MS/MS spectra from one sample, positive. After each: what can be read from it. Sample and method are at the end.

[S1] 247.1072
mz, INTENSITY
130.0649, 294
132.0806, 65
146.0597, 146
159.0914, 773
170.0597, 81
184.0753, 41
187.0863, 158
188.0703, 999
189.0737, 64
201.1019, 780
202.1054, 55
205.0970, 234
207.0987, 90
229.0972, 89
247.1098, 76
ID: Level 2: N-Acetyltryptophan | C13H14N2O3 | [M+H]+ | CC(O)=NC(Cc1c[nH]c2ccccc12)C(=O)O. Belongs to Organic acids and derivatives > Carboxylic acids and derivatives. Retention time: 189 s.

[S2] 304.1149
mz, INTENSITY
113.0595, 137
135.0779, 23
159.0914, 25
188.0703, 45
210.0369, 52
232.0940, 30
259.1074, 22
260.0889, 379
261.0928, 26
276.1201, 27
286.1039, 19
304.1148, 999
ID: Ion C14H19NNaO5+, likely [M+Na]+ of C14H19NO5; structure open. Retention time: 189 s.

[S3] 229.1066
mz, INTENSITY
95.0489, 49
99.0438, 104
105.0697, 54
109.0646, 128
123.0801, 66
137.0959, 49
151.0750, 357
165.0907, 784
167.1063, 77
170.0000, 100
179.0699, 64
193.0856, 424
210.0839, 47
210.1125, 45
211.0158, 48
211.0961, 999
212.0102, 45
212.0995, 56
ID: Ion C11H17O5+, likely [M+H]+ of C11H16O5; structure open. Retention time: 190 s.

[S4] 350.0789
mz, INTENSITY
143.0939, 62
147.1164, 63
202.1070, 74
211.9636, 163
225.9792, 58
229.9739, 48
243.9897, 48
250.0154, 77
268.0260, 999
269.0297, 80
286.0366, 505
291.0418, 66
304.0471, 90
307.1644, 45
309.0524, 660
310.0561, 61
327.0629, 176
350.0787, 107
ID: Not annotated. Retention time: 190 s.

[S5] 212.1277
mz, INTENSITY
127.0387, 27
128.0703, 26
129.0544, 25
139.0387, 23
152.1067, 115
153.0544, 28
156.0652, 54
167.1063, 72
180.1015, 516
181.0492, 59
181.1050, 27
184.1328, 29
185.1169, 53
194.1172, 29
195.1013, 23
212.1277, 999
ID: Fragments: 185.1169 C10H17O3+, 184.1328 C10H18NO2+, 180.1015 C10H14NO2+, 167.1063 C10H15O2+, 156.0652 C7H10NO3+, 152.1067 C9H14NO+. The ion is C11H18NO3+. Retention time: 191 s.

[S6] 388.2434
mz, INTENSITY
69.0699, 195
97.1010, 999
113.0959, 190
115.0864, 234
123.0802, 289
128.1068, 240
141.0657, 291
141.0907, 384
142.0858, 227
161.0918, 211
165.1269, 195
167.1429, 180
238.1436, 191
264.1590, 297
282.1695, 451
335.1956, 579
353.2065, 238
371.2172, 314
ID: Ion C18H34N3O6+, likely [M+NH4]+ of C18H30N2O6; structure open. Retention time: 192 s.

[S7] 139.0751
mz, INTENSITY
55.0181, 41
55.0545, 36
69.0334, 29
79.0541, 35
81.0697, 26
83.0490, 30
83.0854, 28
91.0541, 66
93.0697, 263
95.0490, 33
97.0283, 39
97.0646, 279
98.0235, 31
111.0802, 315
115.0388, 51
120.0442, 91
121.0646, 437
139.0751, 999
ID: Fragment formulas: 121.0646 C8H9O+, 111.0802 C7H11O+, 97.0646 C6H9O+. The ion is C8H11O2+. Retention time: 193 s.

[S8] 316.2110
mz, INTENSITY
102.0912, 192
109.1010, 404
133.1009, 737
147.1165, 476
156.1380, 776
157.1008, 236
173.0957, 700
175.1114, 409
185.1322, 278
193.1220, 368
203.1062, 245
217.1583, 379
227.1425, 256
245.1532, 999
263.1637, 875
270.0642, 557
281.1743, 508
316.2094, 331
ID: Fragments: 263.1637 C16H23O3+, 245.1532 C16H21O2+, 156.1380 C9H18NO+, 133.1009 C10H13+. The ion is C16H30NO5+. Retention time: 193 s.

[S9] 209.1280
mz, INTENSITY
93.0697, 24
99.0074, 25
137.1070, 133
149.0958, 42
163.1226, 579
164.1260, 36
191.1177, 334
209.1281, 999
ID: Peaks explained: 191.1177 C11H15N2O+, 163.1226 C10H15N2+, 149.0958 C10H13O+, 137.1070 C8H13N2+, 93.0697 C7H9+. The ion is C11H17N2O2+. Retention time: 194 s.

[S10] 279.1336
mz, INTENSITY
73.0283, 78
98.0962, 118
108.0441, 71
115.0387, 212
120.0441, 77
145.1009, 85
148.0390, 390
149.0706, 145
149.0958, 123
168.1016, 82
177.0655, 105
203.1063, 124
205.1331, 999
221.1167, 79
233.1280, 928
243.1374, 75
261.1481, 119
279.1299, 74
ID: Fragments: 233.1280 C13H17N2O2+, 205.1331 C12H17N2O+. Tentative composition C14H19N2O4+. Retention time: 194 s.

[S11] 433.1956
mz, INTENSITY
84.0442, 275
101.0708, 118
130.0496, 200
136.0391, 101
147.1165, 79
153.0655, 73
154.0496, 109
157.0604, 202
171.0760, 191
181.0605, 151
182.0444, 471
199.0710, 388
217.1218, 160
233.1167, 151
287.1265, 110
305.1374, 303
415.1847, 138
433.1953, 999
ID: Fragments: 305.1374 C17H21O5+, 199.0710 C8H11N2O4+, 182.0444 C8H8NO4+, 157.0604 C6H9N2O3+, 130.0496 C5H8NO3+, 84.0442 C4H6NO+. Ion C22H29N2O7+, likely [M+H]+ of C22H28N2O7; structure open. Retention time: 195 s.

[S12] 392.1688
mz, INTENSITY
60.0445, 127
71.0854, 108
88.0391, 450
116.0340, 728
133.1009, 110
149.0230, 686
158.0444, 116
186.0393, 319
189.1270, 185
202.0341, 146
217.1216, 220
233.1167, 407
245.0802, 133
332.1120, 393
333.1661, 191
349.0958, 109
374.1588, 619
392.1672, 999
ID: Ion C20H26NO7+, likely [M+H]+ of C20H25NO7; structure open. Retention time: 196 s.

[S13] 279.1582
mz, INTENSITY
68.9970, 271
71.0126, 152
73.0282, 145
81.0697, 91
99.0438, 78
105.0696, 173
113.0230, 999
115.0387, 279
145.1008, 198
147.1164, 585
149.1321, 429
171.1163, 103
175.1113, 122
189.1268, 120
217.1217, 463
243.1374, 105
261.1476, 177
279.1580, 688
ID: Ion C16H23O4+, likely [M+H]+ of C16H22O4; structure open. Retention time: 198 s.

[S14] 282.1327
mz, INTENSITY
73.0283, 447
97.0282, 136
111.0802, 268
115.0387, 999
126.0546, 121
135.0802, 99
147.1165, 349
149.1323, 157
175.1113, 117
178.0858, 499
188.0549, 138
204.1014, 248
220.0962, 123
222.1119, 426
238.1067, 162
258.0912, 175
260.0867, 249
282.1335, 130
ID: Ion C14H20NO5+, likely [M+H]+ of C14H19NO5; structure open. Retention time: 199 s.

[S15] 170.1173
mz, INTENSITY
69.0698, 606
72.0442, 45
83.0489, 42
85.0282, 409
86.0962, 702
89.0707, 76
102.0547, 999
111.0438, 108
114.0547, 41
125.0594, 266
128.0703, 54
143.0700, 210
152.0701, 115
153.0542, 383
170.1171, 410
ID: The ion is C9H16NO2+. Retention time: 200 s.

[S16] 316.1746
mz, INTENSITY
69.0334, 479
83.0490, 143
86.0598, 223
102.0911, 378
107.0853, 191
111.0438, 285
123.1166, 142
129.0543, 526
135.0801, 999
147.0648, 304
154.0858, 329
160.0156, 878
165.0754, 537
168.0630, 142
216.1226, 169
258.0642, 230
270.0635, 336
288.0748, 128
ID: The ion is C15H26NO6+. Retention time: 201 s.

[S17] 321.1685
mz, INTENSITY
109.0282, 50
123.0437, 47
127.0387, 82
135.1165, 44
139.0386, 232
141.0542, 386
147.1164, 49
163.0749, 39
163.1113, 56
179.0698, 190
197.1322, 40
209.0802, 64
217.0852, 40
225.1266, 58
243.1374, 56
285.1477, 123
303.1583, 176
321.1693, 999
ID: The ion is C18H25O5+. Retention time: 201 s.

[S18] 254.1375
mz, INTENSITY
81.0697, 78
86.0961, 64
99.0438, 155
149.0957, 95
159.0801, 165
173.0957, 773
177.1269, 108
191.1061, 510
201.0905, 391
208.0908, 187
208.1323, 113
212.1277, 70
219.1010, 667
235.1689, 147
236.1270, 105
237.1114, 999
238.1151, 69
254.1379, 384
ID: The ion is C13H20NO4+. Retention time: 202 s.

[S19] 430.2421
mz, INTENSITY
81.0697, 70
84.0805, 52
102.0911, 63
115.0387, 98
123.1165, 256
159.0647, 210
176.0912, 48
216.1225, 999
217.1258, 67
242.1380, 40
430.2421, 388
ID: Assigned ions: 216.1225 C10H18NO4+, 123.1165 C9H15+. The ion is C21H36NO8+. Likely class: Carboxylic acids and derivatives. Retention time: 202 s.

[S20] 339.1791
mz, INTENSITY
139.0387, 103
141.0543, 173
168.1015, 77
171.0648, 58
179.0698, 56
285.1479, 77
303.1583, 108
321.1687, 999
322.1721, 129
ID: Ion C18H27O6+, likely [M+H]+ of C18H26O6; structure open. Retention time: 202 s.
Structure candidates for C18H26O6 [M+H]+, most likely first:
  COc1cc(C2C(C)C(O)C(O)C3CCCCC32)oc(=O)c1CO (in silico) 0.08
  C=C(C(O)CO)C1CCC2(C)OC3=C(CC12)C(=O)C(OC)CC3O (in silico) 0.03
  other 0.89

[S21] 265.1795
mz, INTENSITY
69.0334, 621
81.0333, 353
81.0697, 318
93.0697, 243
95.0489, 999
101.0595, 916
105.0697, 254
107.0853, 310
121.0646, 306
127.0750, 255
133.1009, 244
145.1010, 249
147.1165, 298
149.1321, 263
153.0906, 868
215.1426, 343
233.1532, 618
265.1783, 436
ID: Peaks explained: 153.0906 C9H13O2+, 101.0595 C5H9O2+, 95.0489 C6H7O+, 69.0334 C4H5O+. The ion is C16H25O3+. Retention time: 203 s.

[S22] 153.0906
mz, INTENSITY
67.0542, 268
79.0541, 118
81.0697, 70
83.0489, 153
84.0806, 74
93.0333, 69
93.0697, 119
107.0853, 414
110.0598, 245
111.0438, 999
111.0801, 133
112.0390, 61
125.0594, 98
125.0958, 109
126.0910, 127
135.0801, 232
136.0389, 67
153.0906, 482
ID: The ion is C9H13O2+. Retention time: 204 s.

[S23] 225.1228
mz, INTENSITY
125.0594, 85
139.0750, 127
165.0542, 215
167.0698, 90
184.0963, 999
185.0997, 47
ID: Main product ions: 184.0963 C9H14NO3+, 165.0542 C9H9O3+, 139.0750 C8H11O2+. Tentative composition C11H17N2O3+. Retention time: 204 s.

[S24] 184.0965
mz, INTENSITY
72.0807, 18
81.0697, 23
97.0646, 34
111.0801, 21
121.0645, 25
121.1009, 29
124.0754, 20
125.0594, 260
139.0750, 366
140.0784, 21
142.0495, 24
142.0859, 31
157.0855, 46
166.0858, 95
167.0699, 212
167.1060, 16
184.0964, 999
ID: The ion is C9H14NO3+. Retention time: 205 s.

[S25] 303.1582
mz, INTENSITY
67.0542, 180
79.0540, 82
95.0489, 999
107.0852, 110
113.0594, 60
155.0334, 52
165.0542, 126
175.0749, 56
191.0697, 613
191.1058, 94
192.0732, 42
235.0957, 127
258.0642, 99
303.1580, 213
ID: Assigned ions: 235.0957 C13H15O4+, 191.0697 C11H11O3+, 165.0542 C9H9O3+, 107.0852 C8H11+, 95.0489 C6H7O+, 67.0542 C5H7+. The ion is C18H23O4+. Retention time: 205 s.

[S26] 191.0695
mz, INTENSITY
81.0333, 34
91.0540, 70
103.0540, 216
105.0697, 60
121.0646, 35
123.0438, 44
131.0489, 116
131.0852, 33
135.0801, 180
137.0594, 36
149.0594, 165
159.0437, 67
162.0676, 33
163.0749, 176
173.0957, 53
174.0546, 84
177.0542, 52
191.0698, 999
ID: Assigned ions: 135.0801 C9H11O+, 103.0540 C8H7+. The ion is C11H11O3+. Co-elutes with S25, which gives this ion as a fragment: possibly formed in the source. Retention time: 207 s.

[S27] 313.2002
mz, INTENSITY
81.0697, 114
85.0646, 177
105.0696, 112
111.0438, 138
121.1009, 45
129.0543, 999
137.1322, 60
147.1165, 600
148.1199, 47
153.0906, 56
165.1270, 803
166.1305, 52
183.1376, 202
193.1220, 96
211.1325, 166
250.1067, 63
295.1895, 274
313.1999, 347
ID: Tentative composition C17H29O5+. Retention time: 208 s.

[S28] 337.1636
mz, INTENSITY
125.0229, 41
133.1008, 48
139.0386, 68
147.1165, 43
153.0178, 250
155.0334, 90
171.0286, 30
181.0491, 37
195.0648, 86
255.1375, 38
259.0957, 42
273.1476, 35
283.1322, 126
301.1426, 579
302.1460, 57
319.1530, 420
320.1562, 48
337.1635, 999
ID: Peaks explained: 319.1530 C18H23O5+, 301.1426 C18H21O4+. Ion C18H25O6+, likely [M+H]+ of C18H24O6; structure open. Retention time: 209 s.

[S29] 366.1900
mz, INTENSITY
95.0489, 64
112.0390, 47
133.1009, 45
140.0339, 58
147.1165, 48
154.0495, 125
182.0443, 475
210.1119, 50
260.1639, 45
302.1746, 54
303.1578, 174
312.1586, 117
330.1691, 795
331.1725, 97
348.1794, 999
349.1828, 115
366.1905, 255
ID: Ion C19H28NO6+, likely [M+H]+ of C19H27NO6; structure open. Retention time: 209 s.

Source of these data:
Source: Alternaria
MS platform: Q Exactive
Preparation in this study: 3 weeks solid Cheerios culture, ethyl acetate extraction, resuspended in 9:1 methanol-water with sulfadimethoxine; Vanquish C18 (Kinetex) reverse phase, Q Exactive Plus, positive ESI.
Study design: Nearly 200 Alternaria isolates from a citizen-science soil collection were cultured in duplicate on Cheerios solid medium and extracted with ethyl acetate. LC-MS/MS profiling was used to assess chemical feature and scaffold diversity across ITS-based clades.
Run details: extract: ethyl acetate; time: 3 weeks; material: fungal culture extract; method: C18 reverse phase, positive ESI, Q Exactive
Data set: Chemical and Genetic Fungal Diversity
Keywords: LCMS, ALTERNARIA
